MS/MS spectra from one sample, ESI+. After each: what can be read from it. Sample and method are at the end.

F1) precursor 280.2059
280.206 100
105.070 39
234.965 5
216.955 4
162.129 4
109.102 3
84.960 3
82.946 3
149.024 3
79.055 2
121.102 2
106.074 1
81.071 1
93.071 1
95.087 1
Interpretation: Composition C20H26N+; not identified further. Retention 4.2 min.
Assigned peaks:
280.206 = precursor
109.102 = C8H13+
105.070 = C8H9+
79.055 = C6H7+

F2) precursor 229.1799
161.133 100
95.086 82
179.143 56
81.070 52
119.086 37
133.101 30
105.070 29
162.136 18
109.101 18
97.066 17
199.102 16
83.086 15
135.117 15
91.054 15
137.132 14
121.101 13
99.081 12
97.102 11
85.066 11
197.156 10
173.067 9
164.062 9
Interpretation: Likely formula C13H24O3 ([M+H]+, ion C13H25O3+). Retention 4.7 min.
Possible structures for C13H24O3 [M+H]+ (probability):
0.34 methyl 11-oxododecanoate, COC(=O)CCCCCCCCCC(C)=O
0.66 not listed
Assigned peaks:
179.143 = C12H19O+
161.133 = C12H17+
137.132 = C10H17+
135.117 = C10H15+
133.101 = C10H13+
119.086 = C9H11+
109.101 = C8H13+
105.070 = C8H9+
99.081 = C6H11O+
97.066 = C6H9O+
95.086 = C7H11+
91.054 = C7H7+
85.066 = C5H9O+
83.086 = C6H11+
81.070 = C6H9+

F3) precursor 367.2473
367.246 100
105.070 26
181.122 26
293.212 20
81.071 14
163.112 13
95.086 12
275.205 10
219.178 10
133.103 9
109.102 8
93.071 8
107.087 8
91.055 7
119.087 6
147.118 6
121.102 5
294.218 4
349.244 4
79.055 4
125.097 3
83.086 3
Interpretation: Composition C21H35O5+; not identified further. Retention 4.4 min.
Possible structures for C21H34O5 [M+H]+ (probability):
0.19 Cortolone, CC12CCC(O)CC1CCC1C2C(=O)CC2(C)C1CCC2(O)C(O)CO
0.81 not listed
Assigned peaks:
367.246 = precursor
293.212 = C18H29O3+
181.122 = C11H17O2+
163.112 = C11H15O+
125.097 = C8H13O+
105.070 = C8H9+
95.086 = C7H11+
83.086 = C6H11+
81.071 = C6H9+
79.055 = C6H7+

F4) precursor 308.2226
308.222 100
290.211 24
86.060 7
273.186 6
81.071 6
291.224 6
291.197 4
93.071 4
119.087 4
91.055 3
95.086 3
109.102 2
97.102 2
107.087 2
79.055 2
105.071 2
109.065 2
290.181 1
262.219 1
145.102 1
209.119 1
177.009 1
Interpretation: Composition C18H30NO3+; not identified further. Retention 3.4 min.
Possible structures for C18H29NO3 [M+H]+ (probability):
0.06 O=C(O)CC1(CN2CC3(CCCCC3)CC2=O)CCCCC1
0.04 CC12CC(O)C3C(CCC4NC(=O)CCC43C)C1CCC2O
0.90 not listed
Assigned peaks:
308.222 = precursor
291.197 = C18H27O3+
290.211 = C18H28NO2+
273.186 = C18H25O2+
109.065 = C7H9O+
105.071 = C8H9+
97.102 = C7H13+
95.086 = C7H11+
93.071 = C7H9+
91.055 = C7H7+
86.060 = C4H8NO+
81.071 = C6H9+
79.055 = C6H7+

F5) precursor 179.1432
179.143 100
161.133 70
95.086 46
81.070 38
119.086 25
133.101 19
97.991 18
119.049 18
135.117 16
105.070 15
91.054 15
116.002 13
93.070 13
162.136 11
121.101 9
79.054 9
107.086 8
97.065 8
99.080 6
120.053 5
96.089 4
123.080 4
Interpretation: Composition C12H19O+; not identified further. May be an in-source fragment. Retention 4.6 min.
Assigned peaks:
179.143 = precursor
161.133 = C12H17+
135.117 = C10H15+
133.101 = C10H13+
123.080 = C8H11O+
119.086 = C9H11+
107.086 = C8H11+
105.070 = C8H9+
99.080 = C6H11O+
97.065 = C6H9O+
95.086 = C7H11+
93.070 = C7H9+
91.054 = C7H7+
81.070 = C6H9+
79.054 = C6H7+

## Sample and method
Organism or sample type: Zea mays
MS platform: Q-Exactive
Preparation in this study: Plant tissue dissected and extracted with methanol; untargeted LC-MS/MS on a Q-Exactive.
Sample metadata: treatment: untreated control; extract: methanol; material: corn plant tissue
Project: Corn-Bacillus Interaction V
